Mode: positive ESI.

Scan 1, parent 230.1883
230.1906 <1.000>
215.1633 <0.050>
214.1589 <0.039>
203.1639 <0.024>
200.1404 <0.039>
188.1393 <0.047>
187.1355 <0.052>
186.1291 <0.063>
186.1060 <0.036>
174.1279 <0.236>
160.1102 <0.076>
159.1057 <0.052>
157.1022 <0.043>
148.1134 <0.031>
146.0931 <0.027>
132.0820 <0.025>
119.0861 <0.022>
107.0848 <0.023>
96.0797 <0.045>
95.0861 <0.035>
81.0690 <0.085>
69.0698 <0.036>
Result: Ion formula C16H24N+; adduct and structure open. (p = 0.95). Observed at 15.9 min.
Peak assignments: 69.0698 C5H9+; 81.0690 C6H9+; 95.0861 C7H11+; 107.0848 C8H11+; 119.0861 C9H11+; 157.1022 C12H13+ loss of C4H11N; 174.1279 C12H16N+ loss of C4H8; 187.1355 C13H17N+•; 214.1589 C15H20N+ loss of CH4; 230.1906 C16H24N+ (precursor)
Chance of each structure for C16H23N [M+H]+: CC1(C)CCN2CCC(C)(C)c3cccc1c32, p=0.06; 6-propan-2-yl-1,2,3,4,7,8,9,10-octahydrophenanthridine, CC(C)c1nc2c(c3c1CCCC3)CCCC2, p=0.04; none of these, p=0.90

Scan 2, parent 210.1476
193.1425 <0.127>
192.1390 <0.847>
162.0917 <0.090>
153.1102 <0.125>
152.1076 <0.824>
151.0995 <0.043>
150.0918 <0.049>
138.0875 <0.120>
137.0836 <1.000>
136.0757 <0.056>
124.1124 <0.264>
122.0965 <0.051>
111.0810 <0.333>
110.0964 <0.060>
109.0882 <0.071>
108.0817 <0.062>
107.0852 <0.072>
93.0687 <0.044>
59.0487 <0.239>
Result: C12H20NO2+; most likely C12H19NO2 as [M+H]+. No structure assigned. (p = 0.97). Observed at 16.4 min.
Peak assignments: 59.0487 C3H7O+; 107.0852 C8H11+; 108.0817 C7H10N+; 110.0964 C7H12N+; 111.0810 C7H11O+ loss of C5H9NO; 122.0965 C8H12N+ loss of C4H8O2; 124.1124 C8H14N+ loss of C4H6O2; 136.0757 C8H10NO+ loss of C4H10O; 137.0836 C8H11NO+•; 150.0918 C9H12NO+ loss of C3H8O; 152.1076 C9H14NO+ loss of C3H6O; 162.0917 C10H12NO+ loss of C2H8O; 192.1390 C12H18NO+ loss of H2O

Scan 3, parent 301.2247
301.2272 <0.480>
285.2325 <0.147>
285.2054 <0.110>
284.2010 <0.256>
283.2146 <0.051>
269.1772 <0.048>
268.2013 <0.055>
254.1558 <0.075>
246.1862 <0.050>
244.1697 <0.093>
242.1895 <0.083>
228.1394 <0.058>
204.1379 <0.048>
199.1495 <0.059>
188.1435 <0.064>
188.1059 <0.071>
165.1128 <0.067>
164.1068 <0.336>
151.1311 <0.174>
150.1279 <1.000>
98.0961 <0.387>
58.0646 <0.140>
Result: Ion formula probably C19H29N2O+. (p = 0.66). Observed at 16.1 min.
Peak assignments: 58.0646 C3H8N+; 98.0961 C6H12N+; 150.1279 C10H16N+; 164.1068 C10H14NO+; 188.1435 C13H18N+; 204.1379 C13H18NO+ loss of C6H11N; 228.1394 C15H18NO+ loss of C4H11N; 242.1895 C17H24N+ loss of C2H5NO; 244.1697 C16H22NO+ loss of C3H7N; 246.1862 C16H24NO+ loss of C3H5N; 284.2010 C19H26NO+ loss of NH3; 301.2272 C19H29N2O+ (precursor)

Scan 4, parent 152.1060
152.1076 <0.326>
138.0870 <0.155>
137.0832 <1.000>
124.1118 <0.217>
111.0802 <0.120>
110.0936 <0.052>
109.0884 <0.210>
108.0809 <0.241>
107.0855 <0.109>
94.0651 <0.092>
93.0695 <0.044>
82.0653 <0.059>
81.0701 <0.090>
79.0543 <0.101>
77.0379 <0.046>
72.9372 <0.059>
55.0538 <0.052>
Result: C9H14NO+; most likely C9H13NO as [M+H]+. No structure assigned. (p = 0.94). Observed at 16.3 min.
Peak assignments: 55.0538 C4H7+ loss of C5H7NO; 77.0379 C6H5+ loss of C3H9NO; 79.0543 C6H7+ loss of C3H7NO; 81.0701 C6H9+ loss of C3H5NO; 82.0653 C5H8N+ loss of C4H6O; 93.0695 C7H9+ loss of C2H5NO; 94.0651 C6H8N+ loss of C3H6O; 107.0855 C8H11+ loss of CH3NO; 108.0809 C7H10N+ loss of C2H4O; 111.0802 C7H11O+ loss of C2H3N; 124.1118 C8H14N+ loss of CO; 137.0832 C8H11NO+•; 152.1076 C9H14NO+ (precursor)

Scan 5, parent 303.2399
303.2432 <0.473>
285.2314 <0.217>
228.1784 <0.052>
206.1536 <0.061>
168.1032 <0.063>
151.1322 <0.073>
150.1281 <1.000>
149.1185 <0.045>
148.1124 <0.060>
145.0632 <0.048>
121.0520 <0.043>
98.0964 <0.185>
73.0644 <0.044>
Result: Formula C19H30N2O ([M+H]+), rings plus double bonds: 6. No structure assigned. Observed at 16.7 min.
Peak assignments: 73.0644 C4H9O+; 98.0964 C6H12N+; 148.1124 C10H14N+; 150.1281 C10H16N+; 206.1536 C13H20NO+ loss of C6H11N; 285.2314 C19H29N2+ loss of H2O; 303.2432 C19H31N2O+ (precursor)

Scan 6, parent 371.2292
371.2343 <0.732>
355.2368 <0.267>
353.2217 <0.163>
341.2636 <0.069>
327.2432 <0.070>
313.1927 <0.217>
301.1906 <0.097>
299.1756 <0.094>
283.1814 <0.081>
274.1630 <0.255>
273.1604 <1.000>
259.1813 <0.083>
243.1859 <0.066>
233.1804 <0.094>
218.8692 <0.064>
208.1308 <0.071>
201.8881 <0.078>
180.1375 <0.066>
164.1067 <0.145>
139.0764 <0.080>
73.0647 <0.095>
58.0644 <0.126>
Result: Ion formula probably C22H31N2O3+. (p = 0.58). Observed at 15.3 min.
Peak assignments: 58.0644 C3H8N+; 73.0647 C4H9O+; 139.0764 C8H11O2+; 164.1067 C10H14NO+; 180.1375 C11H18NO+; 243.1859 C16H23N2+; 259.1813 C16H23N2O+; 273.1604 C16H21N2O2+ loss of C6H10O; 283.1814 C18H23N2O+ loss of C4H8O2; 299.1756 C18H23N2O2+ loss of C4H8O; 301.1906 C18H25N2O2+ loss of C4H6O; 313.1927 C19H25N2O2+ loss of C3H6O; 327.2432 C21H31N2O+ loss of CO2; 353.2217 C22H29N2O2+ loss of H2O; 371.2343 C22H31N2O3+ (precursor)

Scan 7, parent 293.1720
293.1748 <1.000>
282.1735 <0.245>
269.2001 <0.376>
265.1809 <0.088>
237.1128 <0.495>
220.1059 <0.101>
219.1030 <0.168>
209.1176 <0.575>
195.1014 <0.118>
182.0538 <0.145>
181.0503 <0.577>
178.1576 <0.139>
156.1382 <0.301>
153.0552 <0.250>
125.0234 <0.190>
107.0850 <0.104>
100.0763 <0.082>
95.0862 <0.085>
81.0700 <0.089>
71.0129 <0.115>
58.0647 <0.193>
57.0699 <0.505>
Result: Ion formula C17H25O4+; adduct and structure open. (p = 0.91). Observed at 16.7 min.
Peak assignments: 57.0699 C4H9+; 71.0129 C3H3O2+; 81.0700 C6H9+; 95.0862 C7H11+; 107.0850 C8H11+; 125.0234 C6H5O3+; 153.0552 C8H9O3+; 181.0503 C9H9O4+; 195.1014 C11H15O3+ loss of C6H10O; 209.1176 C12H17O3+ loss of C5H8O; 237.1128 C13H17O4+ loss of C4H8; 265.1809 C16H25O3+ loss of CO; 293.1748 C17H25O4+ (precursor)

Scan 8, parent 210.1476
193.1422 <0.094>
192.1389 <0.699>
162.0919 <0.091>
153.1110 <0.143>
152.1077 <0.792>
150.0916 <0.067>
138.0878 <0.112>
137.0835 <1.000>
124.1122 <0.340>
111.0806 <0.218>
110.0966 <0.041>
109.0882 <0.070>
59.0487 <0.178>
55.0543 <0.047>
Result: C12H20NO2+; most likely C12H19NO2 as [M+H]+. No structure assigned. (p = 0.97). Observed at 16.4 min.
Peak assignments: 55.0543 C4H7+; 59.0487 C3H7O+; 110.0966 C7H12N+; 111.0806 C7H11O+ loss of C5H9NO; 124.1122 C8H14N+ loss of C4H6O2; 137.0835 C8H11NO+•; 150.0916 C9H12NO+ loss of C3H8O; 152.1077 C9H14NO+ loss of C3H6O; 162.0919 C10H12NO+ loss of C2H8O; 192.1389 C12H18NO+ loss of H2O

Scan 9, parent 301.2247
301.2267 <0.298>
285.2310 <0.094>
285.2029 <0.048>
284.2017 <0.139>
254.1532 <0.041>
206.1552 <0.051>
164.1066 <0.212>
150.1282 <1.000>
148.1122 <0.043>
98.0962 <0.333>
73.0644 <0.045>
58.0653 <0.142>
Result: Ion formula probably C19H29N2O+. (p = 0.66). Observed at 16.1 min.
Peak assignments: 58.0653 C3H8N+; 73.0644 C4H9O+; 98.0962 C6H12N+; 148.1122 C10H14N+; 150.1282 C10H16N+; 164.1066 C10H14NO+; 284.2017 C19H26NO+ loss of NH3; 301.2267 C19H29N2O+ (precursor)

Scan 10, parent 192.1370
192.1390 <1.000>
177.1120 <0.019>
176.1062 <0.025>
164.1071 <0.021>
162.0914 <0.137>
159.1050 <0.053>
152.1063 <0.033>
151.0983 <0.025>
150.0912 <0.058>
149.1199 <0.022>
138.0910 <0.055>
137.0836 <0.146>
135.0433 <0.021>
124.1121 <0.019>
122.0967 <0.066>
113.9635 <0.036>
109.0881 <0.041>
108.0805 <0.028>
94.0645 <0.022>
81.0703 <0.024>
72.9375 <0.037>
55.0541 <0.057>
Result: Ion formula C12H18NO+; adduct and structure open. (p = 0.99). Observed at 16.4 min.
Peak assignments: 55.0541 C4H7+; 81.0703 C6H9+; 94.0645 C6H8N+ loss of C6H10O; 108.0805 C7H10N+ loss of C5H8O; 122.0967 C8H12N+ loss of C4H6O; 124.1121 C8H14N+ loss of C4H4O; 137.0836 C8H11NO+•; 138.0910 C8H12NO+ loss of C4H6; 149.1199 C10H15N+•; 150.0912 C9H12NO+ loss of C3H6; 151.0983 C9H13NO+•; 152.1063 C9H14NO+ loss of C3H4; 159.1050 C11H13N+•; 162.0914 C10H12NO+ loss of C2H6; 164.1071 C10H14NO+ loss of C2H4; 176.1062 C11H14NO+ loss of CH4; 192.1390 C12H18NO+ (precursor)

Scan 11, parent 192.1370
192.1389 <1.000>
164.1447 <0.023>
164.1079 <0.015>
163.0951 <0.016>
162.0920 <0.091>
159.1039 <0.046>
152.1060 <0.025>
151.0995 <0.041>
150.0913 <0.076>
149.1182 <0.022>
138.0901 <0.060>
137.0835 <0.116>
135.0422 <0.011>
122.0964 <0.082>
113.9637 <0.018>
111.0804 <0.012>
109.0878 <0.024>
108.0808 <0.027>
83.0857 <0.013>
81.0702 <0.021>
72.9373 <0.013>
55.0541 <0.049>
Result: Ion formula C12H18NO+; adduct and structure open. (p = 0.99). Observed at 16.4 min.
Peak assignments: 55.0541 C4H7+; 81.0702 C6H9+; 83.0857 C6H11+; 108.0808 C7H10N+ loss of C5H8O; 111.0804 C7H11O+ loss of C5H7N; 122.0964 C8H12N+ loss of C4H6O; 137.0835 C8H11NO+•; 150.0913 C9H12NO+ loss of C3H6; 151.0995 C9H13NO+•; 159.1039 C11H13N+•; 162.0920 C10H12NO+ loss of C2H6; 164.1079 C10H14NO+ loss of C2H4; 192.1389 C12H18NO+ (precursor)

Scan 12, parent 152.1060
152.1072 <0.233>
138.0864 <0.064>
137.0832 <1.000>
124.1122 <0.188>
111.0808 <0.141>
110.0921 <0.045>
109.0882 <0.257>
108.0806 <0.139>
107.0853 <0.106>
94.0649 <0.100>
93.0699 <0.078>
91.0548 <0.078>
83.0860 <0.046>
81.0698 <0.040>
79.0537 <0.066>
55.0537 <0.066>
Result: Ion formula C9H14NO+; adduct and structure open. (p = 0.99). Observed at 16.4 min.
Peak assignments: 55.0537 C4H7+ loss of C5H7NO; 79.0537 C6H7+ loss of C3H7NO; 81.0698 C6H9+ loss of C3H5NO; 83.0860 C6H11+ loss of C3H3NO; 91.0548 C7H7+ loss of C2H7NO; 93.0699 C7H9+ loss of C2H5NO; 94.0649 C6H8N+ loss of C3H6O; 107.0853 C8H11+ loss of CH3NO; 108.0806 C7H10N+ loss of C2H4O; 111.0808 C7H11O+ loss of C2H3N; 124.1122 C8H14N+ loss of CO; 137.0832 C8H11NO+•; 152.1072 C9H14NO+ (precursor)

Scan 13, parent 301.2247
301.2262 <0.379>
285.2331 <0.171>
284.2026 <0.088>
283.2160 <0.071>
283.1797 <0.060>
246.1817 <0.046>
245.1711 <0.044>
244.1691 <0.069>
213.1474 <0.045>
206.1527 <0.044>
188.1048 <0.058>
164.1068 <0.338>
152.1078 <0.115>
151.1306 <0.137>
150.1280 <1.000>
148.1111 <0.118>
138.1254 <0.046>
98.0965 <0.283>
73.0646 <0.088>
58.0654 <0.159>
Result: Ion formula probably C19H29N2O+. (p = 0.66). Observed at 16.6 min.
Peak assignments: 58.0654 C3H8N+; 73.0646 C4H9O+; 98.0965 C6H12N+; 150.1280 C10H16N+; 152.1078 C9H14NO+; 164.1068 C10H14NO+; 244.1691 C16H22NO+ loss of C3H7N; 283.2160 C19H27N2+ loss of H2O; 301.2262 C19H29N2O+ (precursor)

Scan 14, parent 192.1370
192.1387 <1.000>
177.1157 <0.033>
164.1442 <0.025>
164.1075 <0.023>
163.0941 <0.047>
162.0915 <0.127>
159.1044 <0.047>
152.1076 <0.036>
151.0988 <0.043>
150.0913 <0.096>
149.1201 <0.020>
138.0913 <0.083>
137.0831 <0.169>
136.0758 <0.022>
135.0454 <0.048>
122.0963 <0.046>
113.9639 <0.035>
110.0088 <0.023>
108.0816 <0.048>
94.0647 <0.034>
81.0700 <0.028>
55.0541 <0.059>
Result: Ion formula C12H18NO+; adduct and structure open. (p = 0.99). Observed at 16.3 min.
Peak assignments: 55.0541 C4H7+; 81.0700 C6H9+; 94.0647 C6H8N+ loss of C6H10O; 108.0816 C7H10N+ loss of C5H8O; 122.0963 C8H12N+ loss of C4H6O; 136.0758 C8H10NO+ loss of C4H8; 137.0831 C8H11NO+•; 138.0913 C8H12NO+ loss of C4H6; 149.1201 C10H15N+•; 150.0913 C9H12NO+ loss of C3H6; 151.0988 C9H13NO+•; 152.1076 C9H14NO+ loss of C3H4; 159.1044 C11H13N+•; 162.0915 C10H12NO+ loss of C2H6; 164.1075 C10H14NO+ loss of C2H4; 164.1442 C11H18N+ loss of CO; 177.1157 C11H15NO+•; 192.1387 C12H18NO+ (precursor)

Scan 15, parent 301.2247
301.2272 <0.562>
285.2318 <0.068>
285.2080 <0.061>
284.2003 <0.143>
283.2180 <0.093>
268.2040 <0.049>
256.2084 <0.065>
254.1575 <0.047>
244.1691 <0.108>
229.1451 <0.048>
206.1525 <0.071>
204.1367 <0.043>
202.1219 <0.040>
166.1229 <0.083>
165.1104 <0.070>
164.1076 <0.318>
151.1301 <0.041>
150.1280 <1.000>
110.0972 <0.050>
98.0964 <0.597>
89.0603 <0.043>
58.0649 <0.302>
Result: Ion formula probably C19H29N2O+. (p = 0.66). Observed at 16.5 min.
Peak assignments: 58.0649 C3H8N+; 98.0964 C6H12N+; 110.0972 C7H12N+; 150.1280 C10H16N+; 164.1076 C10H14NO+; 166.1229 C10H16NO+; 202.1219 C13H16NO+ loss of C6H13N; 244.1691 C16H22NO+ loss of C3H7N; 283.2180 C19H27N2+ loss of H2O; 284.2003 C19H26NO+ loss of NH3; 301.2272 C19H29N2O+ (precursor)

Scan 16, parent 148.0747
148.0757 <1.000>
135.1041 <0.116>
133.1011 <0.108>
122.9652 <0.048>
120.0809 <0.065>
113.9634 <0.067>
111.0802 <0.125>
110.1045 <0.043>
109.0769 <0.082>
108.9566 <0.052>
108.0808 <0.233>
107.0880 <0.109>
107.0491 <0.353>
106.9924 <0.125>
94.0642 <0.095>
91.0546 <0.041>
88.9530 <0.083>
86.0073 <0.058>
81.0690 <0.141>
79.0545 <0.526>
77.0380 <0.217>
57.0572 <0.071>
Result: Ion formula C9H10NO+; adduct and structure open. (p = 0.96). Observed at 15.1 min.
Peak assignments: 77.0380 C6H5+ loss of C3H5NO; 79.0545 C6H7+ loss of C3H3NO; 81.0690 C6H9+ loss of C3HNO; 91.0546 C7H7+ loss of C2H3NO; 107.0491 C7H7O+ loss of C2H3N; 120.0809 C8H10N+ loss of CO; 148.0757 C9H10NO+ (precursor)

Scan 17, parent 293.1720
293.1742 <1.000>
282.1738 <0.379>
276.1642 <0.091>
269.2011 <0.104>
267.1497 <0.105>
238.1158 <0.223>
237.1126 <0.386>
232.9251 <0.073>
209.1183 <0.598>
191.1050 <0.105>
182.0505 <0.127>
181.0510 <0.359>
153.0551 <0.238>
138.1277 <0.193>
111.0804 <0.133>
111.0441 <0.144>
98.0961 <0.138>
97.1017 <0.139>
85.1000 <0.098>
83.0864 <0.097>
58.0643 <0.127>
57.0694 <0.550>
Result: Ion formula C17H25O4+; adduct and structure open. (p = 0.98). Observed at 16.6 min.
Peak assignments: 57.0694 C4H9+; 83.0864 C6H11+; 97.1017 C7H13+; 111.0441 C6H7O2+; 111.0804 C7H11O+; 153.0551 C8H9O3+; 209.1183 C12H17O3+ loss of C5H8O; 237.1126 C13H17O4+ loss of C4H8; 293.1742 C17H25O4+ (precursor)

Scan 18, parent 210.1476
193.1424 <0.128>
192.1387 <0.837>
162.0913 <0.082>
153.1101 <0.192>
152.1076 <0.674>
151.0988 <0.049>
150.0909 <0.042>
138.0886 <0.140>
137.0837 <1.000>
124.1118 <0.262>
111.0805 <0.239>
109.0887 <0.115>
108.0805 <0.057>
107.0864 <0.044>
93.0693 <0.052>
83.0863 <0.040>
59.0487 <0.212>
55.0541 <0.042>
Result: C12H20NO2+; most likely C12H19NO2 as [M+H]+. No structure assigned. (p = 0.97). Observed at 16.3 min.
Peak assignments: 55.0541 C4H7+; 59.0487 C3H7O+; 83.0863 C6H11+; 93.0693 C7H9+; 107.0864 C8H11+; 108.0805 C7H10N+; 111.0805 C7H11O+ loss of C5H9NO; 124.1118 C8H14N+ loss of C4H6O2; 137.0837 C8H11NO+•; 150.0909 C9H12NO+ loss of C3H8O; 152.1076 C9H14NO+ loss of C3H6O; 162.0913 C10H12NO+ loss of C2H8O; 192.1387 C12H18NO+ loss of H2O

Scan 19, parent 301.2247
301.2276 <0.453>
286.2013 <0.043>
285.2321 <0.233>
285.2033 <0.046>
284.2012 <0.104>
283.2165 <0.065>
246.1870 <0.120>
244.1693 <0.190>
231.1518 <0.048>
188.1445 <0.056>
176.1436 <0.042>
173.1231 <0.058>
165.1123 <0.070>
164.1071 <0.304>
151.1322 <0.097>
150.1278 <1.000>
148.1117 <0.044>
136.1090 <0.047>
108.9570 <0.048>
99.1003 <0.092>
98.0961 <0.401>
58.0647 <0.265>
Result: Ion formula probably C19H29N2O+. (p = 0.66). Observed at 16.6 min.
Peak assignments: 58.0647 C3H8N+; 98.0961 C6H12N+; 148.1117 C10H14N+; 150.1278 C10H16N+; 164.1071 C10H14NO+; 176.1436 C12H18N+; 188.1445 C13H18N+; 244.1693 C16H22NO+ loss of C3H7N; 283.2165 C19H27N2+ loss of H2O; 284.2012 C19H26NO+ loss of NH3; 301.2276 C19H29N2O+ (precursor)

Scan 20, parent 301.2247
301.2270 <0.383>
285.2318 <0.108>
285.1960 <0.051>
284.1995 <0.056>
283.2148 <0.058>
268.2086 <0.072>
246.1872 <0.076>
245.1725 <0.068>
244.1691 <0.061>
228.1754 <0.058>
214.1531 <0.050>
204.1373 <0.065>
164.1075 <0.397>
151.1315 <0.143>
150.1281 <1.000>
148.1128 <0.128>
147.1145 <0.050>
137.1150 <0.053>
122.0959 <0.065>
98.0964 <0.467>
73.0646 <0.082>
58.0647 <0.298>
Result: Ion formula probably C19H29N2O+. (p = 0.66). Observed at 16.7 min.
Peak assignments: 58.0647 C3H8N+; 73.0646 C4H9O+; 98.0964 C6H12N+; 122.0959 C8H12N+; 148.1128 C10H14N+; 150.1281 C10H16N+; 164.1075 C10H14NO+; 204.1373 C13H18NO+ loss of C6H11N; 228.1754 C16H22N+ loss of C3H7NO; 244.1691 C16H22NO+ loss of C3H7N; 285.1960 C18H25N2O+ loss of CH4; 301.2270 C19H29N2O+ (precursor)

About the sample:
Species: Streptomyces sp.
Preparation in this study: Extracts of broth and mycelium from cultures in medium A and GYM, some with XAD resin; Agilent 6550 Q-TOF LC-MS; data converted to mzXML.
Strain: CBMAI 2043
Material: mycelium
Data set: Endophytic Streptomyces sp. CBMAI 2043
Accession: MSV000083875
